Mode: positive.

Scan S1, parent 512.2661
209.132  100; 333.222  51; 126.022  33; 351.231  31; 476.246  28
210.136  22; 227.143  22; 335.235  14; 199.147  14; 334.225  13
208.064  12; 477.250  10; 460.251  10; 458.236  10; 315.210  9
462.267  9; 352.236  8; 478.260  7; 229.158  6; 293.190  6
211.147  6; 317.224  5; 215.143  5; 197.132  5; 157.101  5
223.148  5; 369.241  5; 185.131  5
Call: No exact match. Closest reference: Taurocholic acid, CC(CCC(=O)NCCS(=O)(=O)O)C1CCC2C3C(O)CC4CC(O)CCC4(C)C3CC(O)C12C ([M+H-H2O]+ 498.2884), shifted by +13.9793 (+O -H2). That gives C26H42NO7S+. The link is tentative. Eluted at 4.0 min.
Annotated peaks: m/z 476.246 C26H38NO5S+ (loss of 2 H2O) | m/z 351.231 C24H31O2+ (loss of C2H11NO5S) | m/z 333.222 C24H29O+ (loss of C2H13NO6S) | m/z 229.158 C16H21O+ | m/z 227.143 C16H19O+ | m/z 223.148 C17H19+ | m/z 215.143 C15H19O+ | m/z 209.132 C16H17+ | m/z 208.064 C7H14NO4S+ | m/z 199.147 C15H19+ | m/z 197.132 C15H17+ | m/z 157.101 C12H13+ | m/z 126.022 C2H8NO3S+

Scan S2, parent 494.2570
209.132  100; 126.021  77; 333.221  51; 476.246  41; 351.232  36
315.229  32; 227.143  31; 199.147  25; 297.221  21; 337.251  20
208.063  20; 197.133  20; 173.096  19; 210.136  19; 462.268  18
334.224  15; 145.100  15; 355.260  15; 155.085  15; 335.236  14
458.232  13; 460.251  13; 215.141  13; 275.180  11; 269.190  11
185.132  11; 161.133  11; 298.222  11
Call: The ion is C26H40NO6S+. Class: Steroids and steroid derivatives. Eluted at 4.4 min.
Annotated peaks: m/z 476.246 C26H38NO5S+ (loss of H2O) | m/z 351.232 C24H31O2+ (loss of C2H9NO4S) | m/z 337.251 C24H33O+ (loss of C2H7NO5S) | m/z 335.236 C24H31O+ (loss of C2H9NO5S) | m/z 333.221 C24H29O+ (loss of C2H11NO5S) | m/z 297.221 C21H29O+ (loss of C5H11NO5S) | m/z 269.190 C19H25O+ | m/z 227.143 C16H19O+ | m/z 209.132 C16H17+ | m/z 208.063 C7H14NO4S+ | m/z 199.147 C15H19+ | m/z 185.132 C14H17+ | m/z 173.096 C12H13O+ | m/z 155.085 C12H11+ | m/z 145.100 C11H13+ | m/z 126.021 C2H8NO3S+
Chance of each structure: CC(CCC(=O)NCCS(=O)(=O)O)C1CCC2C3C(O)CC4=CC(=O)CCC4(C)C3CC(O)C12C as [M+H-H2O]+ (in silico), p=12% | CC(CCC(=O)NCCS(=O)(=O)O)C1CCC2C3C=CC4=CC(=O)CCC4(C)C3CC(O)C12C as [M+H]+ (in silico), p=9% | other, p=79%

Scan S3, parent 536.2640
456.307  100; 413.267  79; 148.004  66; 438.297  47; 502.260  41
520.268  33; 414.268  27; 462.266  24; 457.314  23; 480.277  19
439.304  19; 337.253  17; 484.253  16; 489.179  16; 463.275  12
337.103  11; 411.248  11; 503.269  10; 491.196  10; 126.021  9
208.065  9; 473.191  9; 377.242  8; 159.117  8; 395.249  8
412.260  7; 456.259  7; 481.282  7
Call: C26H43NNaO7S+; most likely C26H43NO7S as [M+Na]+. No structure assigned. Class: Steroids and steroid derivatives. Eluted at 4.4 min.
Annotated peaks: m/z 462.266 C26H40NO4S+ (loss of H3NaO3) | m/z 456.307 C26H43NNaO4+ (loss of SO3) | m/z 439.304 C25H43O6+ (loss of CNNaOS) | m/z 438.297 C26H41NNaO3+ (loss of H2O4S) | m/z 413.267 C24H38NaO4+ (loss of C2H5NO3S) | m/z 159.117 C12H15+ | m/z 148.004 C2H7NNaO3S+
Chance of each structure for C26H43NO7S [M+Na]+: 7-oxo-taurodeoxycholate, CC(CCC(=O)NCCS(=O)(=O)O)C1CCC2C3C(=O)CC4CC(O)CCC4(C)C3CC(O)C12C, p=17% | CC(C=CC(=O)NCCS(=O)(=O)O)C1CCC2C3C(O)C(O)C4CC(O)CCC4(C)C3CCC12C, p=9% | Sulfoglycolithocholic acid, CC(CCC(=O)NCC(=O)O)C1CCC2C3CCC4CC(OS(=O)(=O)O)CCC4(C)C3CCC12C, p=5% | other, p=69%

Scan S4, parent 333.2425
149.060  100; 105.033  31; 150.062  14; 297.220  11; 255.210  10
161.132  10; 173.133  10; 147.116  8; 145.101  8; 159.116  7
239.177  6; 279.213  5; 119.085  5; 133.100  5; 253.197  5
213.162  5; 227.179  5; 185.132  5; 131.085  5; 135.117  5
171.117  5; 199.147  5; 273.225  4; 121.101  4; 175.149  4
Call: Best ion formula, uncertain: C21H33O3+. Eluted at 4.6 min.
Annotated peaks: m/z 297.220 C21H29O+ (loss of 2 H2O) | m/z 255.210 C19H27+ (loss of C2H6O3) | m/z 227.179 C17H23+ (loss of C4H10O3) | m/z 199.147 C15H19+ (loss of C6H14O3) | m/z 185.132 C14H17+ (loss of C7H16O3) | m/z 171.117 C13H15+ (loss of C8H18O3) | m/z 161.132 C12H17+ (loss of C9H16O3) | m/z 159.116 C12H15+ (loss of C9H18O3) | m/z 149.060 C9H9O2+ (loss of C12H24O) | m/z 147.116 C11H15+ (loss of C10H18O3) | m/z 145.101 C11H13+ (loss of C10H20O3) | m/z 135.117 C10H15+ (loss of C11H18O3) | m/z 131.085 C10H11+ | m/z 121.101 C9H13+ | m/z 119.085 C9H11+ | m/z 105.033 C7H5O+

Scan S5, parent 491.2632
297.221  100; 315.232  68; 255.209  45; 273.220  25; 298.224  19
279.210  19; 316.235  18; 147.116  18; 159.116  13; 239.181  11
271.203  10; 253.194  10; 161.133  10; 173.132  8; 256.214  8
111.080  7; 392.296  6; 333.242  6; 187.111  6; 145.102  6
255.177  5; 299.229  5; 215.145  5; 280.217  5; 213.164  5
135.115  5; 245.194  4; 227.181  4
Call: The ion is C27H39O8+. Class: Steroids and steroid derivatives. Eluted at 4.6 min.
Annotated peaks: m/z 333.242 C21H33O3+ (loss of C6H6O5) | m/z 315.232 C21H31O2+ (loss of C6H8O6) | m/z 297.221 C21H29O+ (loss of C6H10O7) | m/z 279.210 C21H27+ | m/z 273.220 C19H29O+ | m/z 255.209 C19H27+ | m/z 253.194 C19H25+ | m/z 213.164 C16H21+ | m/z 187.111 C13H15O+ | m/z 173.132 C13H17+ | m/z 161.133 C12H17+ | m/z 159.116 C12H15+ | m/z 145.102 C11H13+ | m/z 111.080 C7H11O+

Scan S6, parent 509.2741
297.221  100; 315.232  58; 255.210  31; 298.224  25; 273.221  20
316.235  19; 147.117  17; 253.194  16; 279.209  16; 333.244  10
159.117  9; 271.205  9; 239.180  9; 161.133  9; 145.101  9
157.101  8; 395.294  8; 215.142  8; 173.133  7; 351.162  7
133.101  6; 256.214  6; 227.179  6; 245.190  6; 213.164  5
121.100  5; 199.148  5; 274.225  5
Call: C27H41O9+; most likely C27H40O9 as [M+H]+. No structure assigned. This ion alone may not settle the call. Eluted at 4.6 min.
Annotated peaks: m/z 315.232 C21H31O2+ (loss of C6H10O7) | m/z 297.221 C21H29O+ | m/z 273.221 C19H29O+ | m/z 271.205 C19H27O+ | m/z 255.210 C19H27+ | m/z 253.194 C19H25+ | m/z 245.190 C17H25O+ | m/z 227.179 C17H23+ | m/z 215.142 C15H19O+ | m/z 213.164 C16H21+ | m/z 199.148 C15H19+ | m/z 173.133 C13H17+ | m/z 161.133 C12H17+ | m/z 159.117 C12H15+ | m/z 157.101 C12H13+ | m/z 147.117 C11H15+ | m/z 145.101 C11H13+ | m/z 133.101 C10H13+

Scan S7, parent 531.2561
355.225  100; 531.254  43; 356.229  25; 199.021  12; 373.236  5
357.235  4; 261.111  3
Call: C27H40NaO9+; most likely C27H40O9 as [M+Na]+. No structure assigned. Eluted at 4.6 min.
Annotated peaks: m/z 531.254 C27H40NaO9+ precursor | m/z 355.225 C21H32NaO3+ (loss of C6H8O6) | m/z 199.021 C6H8NaO6+
Chance of each structure for C27H40O9 [M+Na]+: CC12CCC(O)CC1=CCC1C2CCC2(C)C(C(=O)COC3OC(C(=O)O)C(O)C(O)C3O)CCC12, p=10% | other, p=90%

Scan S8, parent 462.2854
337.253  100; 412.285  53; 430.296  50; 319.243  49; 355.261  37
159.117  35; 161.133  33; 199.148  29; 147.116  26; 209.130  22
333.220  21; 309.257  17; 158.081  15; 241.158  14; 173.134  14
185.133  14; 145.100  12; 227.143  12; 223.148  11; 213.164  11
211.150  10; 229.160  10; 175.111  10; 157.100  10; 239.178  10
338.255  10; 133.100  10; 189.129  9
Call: Level 3: related to the [M+H-H2O]+ ion of glycohyocholic acid, CC(CCC(=O)NCC(=O)O)C1CCC2C3C(O)C(O)C4CC(O)CCC4(C)C3CCC12C, with +O -H2 (+13.9793 Da). That gives C26H40NO6+. Likely change: CH2 oxidized to a carbonyl. The scaffold is a hypothesis. Eluted at 4.6 min.
Annotated peaks: m/z 337.253 C24H33O+ (loss of C2H7NO5) | m/z 333.220 C24H29O+ (loss of C2H11NO5) | m/z 319.243 C24H31+ (loss of C2H9NO6) | m/z 309.257 C23H33+ (loss of C3H7NO6) | m/z 241.158 C17H21O+ | m/z 227.143 C16H19O+ | m/z 223.148 C17H19+ | m/z 213.164 C16H21+ | m/z 199.148 C15H19+ | m/z 175.111 C12H15O+ | m/z 161.133 C12H17+ | m/z 159.117 C12H15+ | m/z 158.081 C7H12NO3+ | m/z 147.116 C11H15+

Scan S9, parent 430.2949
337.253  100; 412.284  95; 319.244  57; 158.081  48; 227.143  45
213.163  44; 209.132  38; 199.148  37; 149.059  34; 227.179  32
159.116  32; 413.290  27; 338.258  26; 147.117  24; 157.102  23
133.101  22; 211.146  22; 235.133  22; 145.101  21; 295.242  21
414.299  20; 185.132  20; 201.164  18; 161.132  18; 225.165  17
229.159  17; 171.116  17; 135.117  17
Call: The ion is C26H40NO4+. Class: Steroids and steroid derivatives. Eluted at 4.8 min.
Annotated peaks: m/z 412.284 C26H38NO3+ (loss of H2O) | m/z 337.253 C24H33O+ (loss of C2H7NO3) | m/z 295.242 C22H31+ (loss of C4H9NO4) | m/z 235.133 C14H19O3+ (loss of C12H21NO) | m/z 227.179 C17H23+ | m/z 227.143 C16H19O+ | m/z 213.163 C16H21+ | m/z 209.132 C16H17+ | m/z 201.164 C15H21+ | m/z 199.148 C15H19+ | m/z 185.132 C14H17+ | m/z 171.116 C13H15+ | m/z 161.132 C12H17+ | m/z 159.116 C12H15+ | m/z 158.081 C7H12NO3+ | m/z 157.102 C12H13+ | m/z 149.059 C9H9O2+ | m/z 147.117 C11H15+ | m/z 145.101 C11H13+ | m/z 135.117 C10H15+ | m/z 133.101 C10H13+

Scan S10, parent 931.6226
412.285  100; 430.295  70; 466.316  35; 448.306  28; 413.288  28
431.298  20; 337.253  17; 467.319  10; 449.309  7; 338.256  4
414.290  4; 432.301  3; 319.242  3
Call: The ion is C52H87N2O12+. Class: Steroids and steroid derivatives. Eluted at 4.8 min.
Annotated peaks: m/z 466.316 C26H44NO6+ | m/z 448.306 C26H42NO5+ | m/z 430.295 C26H40NO4+ | m/z 412.285 C26H38NO3+ | m/z 337.253 C24H33O+
Chance of each structure for C26H43NO6 [2M+H]+: glycocholic acid, CC(CCC(=O)NCC(=O)O)C1CCC2C3C(O)CC4CC(O)CCC4(C)C3CC(O)C12C, p=30% | other, p=70%

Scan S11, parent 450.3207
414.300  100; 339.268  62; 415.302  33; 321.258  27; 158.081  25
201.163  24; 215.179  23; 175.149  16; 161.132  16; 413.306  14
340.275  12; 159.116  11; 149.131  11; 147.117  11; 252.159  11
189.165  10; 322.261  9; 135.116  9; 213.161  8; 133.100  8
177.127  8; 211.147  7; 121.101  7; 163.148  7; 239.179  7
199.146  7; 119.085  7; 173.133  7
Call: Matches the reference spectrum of glycodeoxycholic acid. Formula C26H43NO5, ion [M+H]+, structure CC(CCC(=O)NCC(=O)O)C1CCC2C3CCC4CC(O)CCC4(C)C3CC(O)C12C. Alternative with the same formula: Glycoursodeoxycholic acid (CC(CCC(=O)NCC(=O)O)C1CCC2C3C(O)CC4CC(O)CCC4(C)C3CCC12C). Class: Lipids and lipid-like molecules > Steroids and steroid derivatives. Eluted at 5.3 min.
Annotated peaks: m/z 414.300 C26H40NO3+ (loss of 2 H2O) | m/z 340.275 C24H36O+• | m/z 339.268 C24H35O+ (loss of C2H9NO4) | m/z 321.258 C24H33+ (loss of C2H11NO5) | m/z 252.159 C14H22NO3+ (loss of C12H22O2) | m/z 239.179 C18H23+ | m/z 215.179 C16H23+ | m/z 201.163 C15H21+ | m/z 177.127 C12H17O+ | m/z 173.133 C13H17+ | m/z 161.132 C12H17+ | m/z 159.116 C12H15+ | m/z 158.081 C7H12NO3+ | m/z 147.117 C11H15+ | m/z 135.116 C10H15+ | m/z 133.100 C10H13+ | m/z 121.101 C9H13+ | m/z 119.085 C9H11+

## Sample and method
Sample origin: Homo sapiens
MS platform: maXis
Preparation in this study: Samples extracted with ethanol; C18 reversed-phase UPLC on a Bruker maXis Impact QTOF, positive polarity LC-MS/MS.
Clinical group: healthy late preterm infant
Material: feces
Method: C18 RP-UPLC maXis Impact positive mode
